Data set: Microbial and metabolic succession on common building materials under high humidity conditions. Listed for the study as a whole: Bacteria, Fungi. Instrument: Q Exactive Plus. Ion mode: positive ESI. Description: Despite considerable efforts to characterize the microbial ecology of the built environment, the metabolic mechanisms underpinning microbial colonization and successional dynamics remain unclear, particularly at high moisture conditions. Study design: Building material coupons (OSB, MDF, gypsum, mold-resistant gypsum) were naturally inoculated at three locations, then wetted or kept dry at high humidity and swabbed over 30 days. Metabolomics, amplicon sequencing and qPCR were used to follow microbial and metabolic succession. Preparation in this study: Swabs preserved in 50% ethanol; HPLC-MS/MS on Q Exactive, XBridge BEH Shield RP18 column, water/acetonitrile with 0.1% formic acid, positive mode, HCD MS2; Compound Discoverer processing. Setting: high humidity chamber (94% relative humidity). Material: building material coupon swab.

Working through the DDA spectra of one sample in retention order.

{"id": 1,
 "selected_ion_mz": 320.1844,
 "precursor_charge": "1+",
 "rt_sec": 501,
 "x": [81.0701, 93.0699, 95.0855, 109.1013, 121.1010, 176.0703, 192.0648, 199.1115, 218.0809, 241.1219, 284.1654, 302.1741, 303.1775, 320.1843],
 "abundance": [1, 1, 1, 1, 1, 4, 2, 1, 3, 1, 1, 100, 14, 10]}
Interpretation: Composition C18H26NO4+; not identified further.
Annotated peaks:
  320.1843 precursor
  302.1741 C18H24NO3+ loss of H2O
  176.0703 C10H10NO2+ loss of C8H16O2

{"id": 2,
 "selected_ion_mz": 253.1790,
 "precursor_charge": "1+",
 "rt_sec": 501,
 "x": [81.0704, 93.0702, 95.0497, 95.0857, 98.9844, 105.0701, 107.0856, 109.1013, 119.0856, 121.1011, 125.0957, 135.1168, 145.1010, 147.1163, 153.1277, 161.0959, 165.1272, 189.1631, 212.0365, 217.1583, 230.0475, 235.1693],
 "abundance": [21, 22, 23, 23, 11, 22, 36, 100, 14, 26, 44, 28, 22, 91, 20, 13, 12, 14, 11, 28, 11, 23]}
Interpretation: Composition C15H25O3+; not identified further.
Annotated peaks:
  235.1693 C15H23O2+ loss of H2O
  217.1583 C15H21O+ loss of 2 H2O
  189.1631 C14H21+ loss of CH2O2 + H2O
  165.1272 C11H17O+ loss of C4H8O2
  153.1277 C10H17O+ loss of C5H8O2
  147.1163 C11H15+ loss of C4H10O3
  135.1168 C10H15+ loss of C5H10O3
  125.0957 C8H13O+ loss of C7H12O2
  121.1011 C9H13+ loss of C6H12O3
  119.0856 C9H11+ loss of C6H14O3
  109.1013 C8H13+ loss of C7H12O3
  107.0856 C8H11+ loss of C7H14O3
  105.0701 C8H9+ loss of C7H16O3
  95.0857 C7H11+ loss of C8H14O3
  95.0497 C6H7O+ loss of C9H18O2
  93.0702 C7H9+ loss of C8H16O3
  81.0704 C6H9+ loss of C9H16O3

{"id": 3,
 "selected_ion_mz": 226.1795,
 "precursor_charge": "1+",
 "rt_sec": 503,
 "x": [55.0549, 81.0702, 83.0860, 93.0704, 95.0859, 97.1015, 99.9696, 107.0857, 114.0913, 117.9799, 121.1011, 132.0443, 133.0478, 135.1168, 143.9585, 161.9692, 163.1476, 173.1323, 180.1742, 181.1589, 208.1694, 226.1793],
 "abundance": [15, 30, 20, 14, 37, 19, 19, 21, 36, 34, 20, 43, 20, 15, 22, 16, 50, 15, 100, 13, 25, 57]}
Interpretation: Composition C13H24NO2+; not identified further.
Annotated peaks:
  226.1793 precursor
  208.1694 C13H22NO+ loss of H2O
  181.1589 C12H21O+ loss of CH3NO
  180.1742 C12H22N+ loss of CH2O2
  173.1323 C13H17+ loss of 2 H2O + NH3
  163.1476 C12H19+ loss of CH5NO2
  135.1168 C10H15+ loss of C3H9NO2
  121.1011 C9H13+ loss of C4H11NO2
  114.0913 C6H12NO+ loss of C7H12O
  107.0857 C8H11+ loss of C5H13NO2
  97.1015 C7H13+ loss of C6H11NO2
  95.0859 C7H11+ loss of C6H13NO2
  93.0704 C7H9+ loss of C6H15NO2
  83.0860 C6H11+ loss of C7H13NO2
  81.0702 C6H9+ loss of C7H15NO2
  55.0549 C4H7+ loss of C9H17NO2

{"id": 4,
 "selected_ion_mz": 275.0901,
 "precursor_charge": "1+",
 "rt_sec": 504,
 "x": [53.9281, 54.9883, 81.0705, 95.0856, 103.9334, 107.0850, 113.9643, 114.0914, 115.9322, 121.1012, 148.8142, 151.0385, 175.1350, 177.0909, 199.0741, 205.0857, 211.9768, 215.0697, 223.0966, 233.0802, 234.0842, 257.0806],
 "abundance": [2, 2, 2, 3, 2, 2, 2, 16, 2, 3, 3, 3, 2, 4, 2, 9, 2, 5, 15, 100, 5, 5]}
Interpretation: Composition C15H15O5+; not identified further.
Annotated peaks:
  257.0806 C15H13O4+ loss of H2O
  233.0802 C13H13O4+ loss of C2H2O
  215.0697 C13H11O3+ loss of C2H4O2
  205.0857 C12H13O3+ loss of C3H2O2

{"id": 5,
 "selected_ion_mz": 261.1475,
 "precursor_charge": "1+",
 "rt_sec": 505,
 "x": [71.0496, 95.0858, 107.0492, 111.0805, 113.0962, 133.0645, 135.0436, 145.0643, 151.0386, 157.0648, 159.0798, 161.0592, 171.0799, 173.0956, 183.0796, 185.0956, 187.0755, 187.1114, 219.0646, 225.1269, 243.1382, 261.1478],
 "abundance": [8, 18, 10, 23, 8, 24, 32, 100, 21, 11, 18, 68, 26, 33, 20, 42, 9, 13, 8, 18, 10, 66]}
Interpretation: Composition C16H21O3+; not identified further.
Annotated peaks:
  261.1478 precursor
  243.1382 C16H19O2+ loss of H2O
  225.1269 C16H17O+ loss of 2 H2O
  187.1114 C13H15O+ loss of C3H6O2
  187.0755 C12H11O2+ loss of C4H10O
  185.0956 C13H13O+ loss of C3H8O2
  183.0796 C13H11O+ loss of C3H10O2
  173.0956 C12H13O+ loss of C4H8O2
  171.0799 C12H11O+ loss of C4H10O2
  161.0592 C10H9O2+ loss of C6H12O
  159.0798 C11H11O+ loss of C5H10O2
  157.0648 C11H9O+ loss of C5H12O2
  151.0386 C8H7O3+ loss of C8H14
  145.0643 C10H9O+ loss of C6H12O2
  135.0436 C8H7O2+ loss of C8H14O
  133.0645 C9H9O+ loss of C7H12O2
  113.0962 C7H13O+ loss of C9H8O2
  111.0805 C7H11O+ loss of C9H10O2
  107.0492 C7H7O+ loss of C9H14O2
  95.0858 C7H11+ loss of C9H10O3
  71.0496 C4H7O+ loss of C12H14O2

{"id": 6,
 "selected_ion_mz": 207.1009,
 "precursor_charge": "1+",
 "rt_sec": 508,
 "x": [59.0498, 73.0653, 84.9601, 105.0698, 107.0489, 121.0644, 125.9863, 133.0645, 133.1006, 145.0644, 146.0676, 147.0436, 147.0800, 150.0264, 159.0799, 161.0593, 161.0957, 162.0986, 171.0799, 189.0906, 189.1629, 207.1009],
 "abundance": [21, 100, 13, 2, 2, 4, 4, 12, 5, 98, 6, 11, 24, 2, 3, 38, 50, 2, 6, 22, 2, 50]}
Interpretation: Composition C12H15O3+; not identified further.
Annotated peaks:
  207.1009 precursor
  189.0906 C12H13O2+ loss of H2O
  171.0799 C12H11O+ loss of 2 H2O
  161.0957 C11H13O+ loss of CH2O2
  161.0593 C10H9O2+ loss of C2H6O
  147.0800 C10H11O+ loss of C2H4O2
  147.0436 C9H7O2+ loss of C3H8O
  145.0644 C10H9O+ loss of C2H6O2
  133.1006 C10H13+ loss of C2H2O3
  133.0645 C9H9O+ loss of C3H6O2
  121.0644 C8H9O+ loss of C4H6O2
  73.0653 C4H9O+ loss of C8H6O2
  59.0498 C3H7O+ loss of C9H8O2

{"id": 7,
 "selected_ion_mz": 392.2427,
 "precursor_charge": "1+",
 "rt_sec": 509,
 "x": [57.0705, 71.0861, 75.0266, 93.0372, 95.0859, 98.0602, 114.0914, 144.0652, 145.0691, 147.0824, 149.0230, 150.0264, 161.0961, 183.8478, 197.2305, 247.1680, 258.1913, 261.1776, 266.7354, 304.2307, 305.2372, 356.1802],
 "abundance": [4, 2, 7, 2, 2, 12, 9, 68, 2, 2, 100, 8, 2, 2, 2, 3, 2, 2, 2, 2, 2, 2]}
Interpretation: Composition C22H34NO5+; not identified further.
Annotated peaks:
  149.0230 C8H5O3+
  144.0652 C6H10NO3+
  114.0914 C6H12NO+
  98.0602 C5H8NO+

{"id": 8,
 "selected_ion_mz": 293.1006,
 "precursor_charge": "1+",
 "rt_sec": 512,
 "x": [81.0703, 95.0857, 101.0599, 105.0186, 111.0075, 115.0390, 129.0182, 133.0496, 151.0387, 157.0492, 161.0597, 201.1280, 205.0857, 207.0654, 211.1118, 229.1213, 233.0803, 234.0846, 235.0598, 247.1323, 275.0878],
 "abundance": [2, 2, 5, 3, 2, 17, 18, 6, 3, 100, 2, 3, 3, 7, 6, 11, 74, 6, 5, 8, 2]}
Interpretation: Ion C15H17O6+, likely [M+H]+ of C15H16O6; structure open.
Annotated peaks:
  235.0598 C12H11O5+ loss of C3H6O
  233.0803 C13H13O4+ loss of C2H4O2
  207.0654 C11H11O4+ loss of C4H6O2
  157.0492 C7H9O4+ loss of C8H8O2
  133.0496 C5H9O4+ loss of C10H8O2
  129.0182 C5H5O4+ loss of C10H12O2
  115.0390 C5H7O3+ loss of C10H10O3
  101.0599 C5H9O2+ loss of C10H8O4

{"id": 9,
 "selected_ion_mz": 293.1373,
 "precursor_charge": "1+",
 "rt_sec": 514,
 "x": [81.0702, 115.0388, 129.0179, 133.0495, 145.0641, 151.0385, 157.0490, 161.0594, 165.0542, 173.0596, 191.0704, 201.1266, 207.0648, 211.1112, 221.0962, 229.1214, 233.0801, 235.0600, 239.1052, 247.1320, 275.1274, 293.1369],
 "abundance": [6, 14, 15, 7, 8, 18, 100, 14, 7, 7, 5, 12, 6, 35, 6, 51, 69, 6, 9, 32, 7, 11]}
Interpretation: Ion C16H21O5+, likely [M+H]+ of C16H20O5; structure open.
Annotated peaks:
  293.1369 precursor
  275.1274 C16H19O4+ loss of H2O
  247.1320 C15H19O3+ loss of CH2O2
  239.1052 C16H15O2+ loss of 3 H2O
  235.0600 C12H11O5+ loss of C4H10
  233.0801 C13H13O4+ loss of C3H8O
  229.1214 C15H17O2+ loss of CH2O2 + H2O
  221.0962 C16H13O+ loss of H8O4
  211.1112 C15H15O+ loss of CH6O4
  207.0648 C11H11O4+ loss of C5H10O
  201.1266 C14H17O+ loss of C2H4O4
  191.0704 C11H11O3+ loss of C5H10O2
  173.0596 C11H9O2+ loss of C5H12O3
  165.0542 C9H9O3+ loss of C7H12O2
  161.0594 C10H9O2+ loss of C6H12O3
  157.0490 C7H9O4+ loss of C9H12O
  151.0385 C8H7O3+ loss of C8H14O2
  145.0641 C10H9O+ loss of C6H12O4
  133.0495 C5H9O4+ loss of C11H12O
  129.0179 C5H5O4+ loss of C11H16O
  115.0388 C5H7O3+ loss of C11H14O2
  81.0702 C6H9+

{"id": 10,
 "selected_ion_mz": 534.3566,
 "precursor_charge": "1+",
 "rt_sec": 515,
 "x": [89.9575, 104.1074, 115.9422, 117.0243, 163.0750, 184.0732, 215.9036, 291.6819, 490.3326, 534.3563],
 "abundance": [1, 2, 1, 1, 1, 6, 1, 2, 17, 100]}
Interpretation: Fragments are those of a lysophosphatidylcholine. Mass fits LPC 19:2, C27H52NO7P, as [M+H]+. The chain is known only by its carbons and double bonds.
Annotated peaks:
  534.3563 precursor
  184.0732 C5H15NO4P+
  163.0750 C10H11O2+
  104.1074 C5H14NO+

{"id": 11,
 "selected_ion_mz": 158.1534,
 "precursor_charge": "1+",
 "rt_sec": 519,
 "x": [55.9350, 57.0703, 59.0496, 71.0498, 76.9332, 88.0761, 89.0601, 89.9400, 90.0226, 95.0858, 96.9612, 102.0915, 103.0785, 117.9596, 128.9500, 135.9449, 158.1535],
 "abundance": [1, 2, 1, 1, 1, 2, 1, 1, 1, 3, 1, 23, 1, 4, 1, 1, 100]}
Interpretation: Ion C9H20NO+, likely [M+H]+ of C9H19NO; structure open.
Annotated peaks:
  158.1535 precursor
  102.0915 C5H12NO+ loss of C4H8
  95.0858 C7H11+ loss of C2H9NO
  88.0761 C4H10NO+ loss of C5H10
  57.0703 C4H9+ loss of C5H11NO

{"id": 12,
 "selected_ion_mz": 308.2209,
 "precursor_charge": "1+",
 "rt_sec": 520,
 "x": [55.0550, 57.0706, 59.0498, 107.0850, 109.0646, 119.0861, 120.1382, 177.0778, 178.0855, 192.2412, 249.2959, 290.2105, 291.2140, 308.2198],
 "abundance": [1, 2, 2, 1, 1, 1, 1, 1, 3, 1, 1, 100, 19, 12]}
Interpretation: Ion C18H30NO3+, likely [M+H]+ of C18H29NO3; structure open.
Chance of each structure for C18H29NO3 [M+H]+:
  1-hydroxy-12-(5-hydroxy-6-methylpyridin-2-yl)dodecan-6-one, Cc1nc(CCCCCCC(=O)CCCCCO)ccc1O 0.06
  12-(4-hydroxyanilino)dodecanoic acid, O=C(O)CCCCCCCCCCCNc1ccc(O)cc1 0.04
  O=C(O)CC1(CN2CC3(CCCCC3)CC2=O)CCCCC1 0.03
  not listed 0.87
Annotated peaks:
  308.2198 precursor
  290.2105 C18H28NO2+ loss of H2O
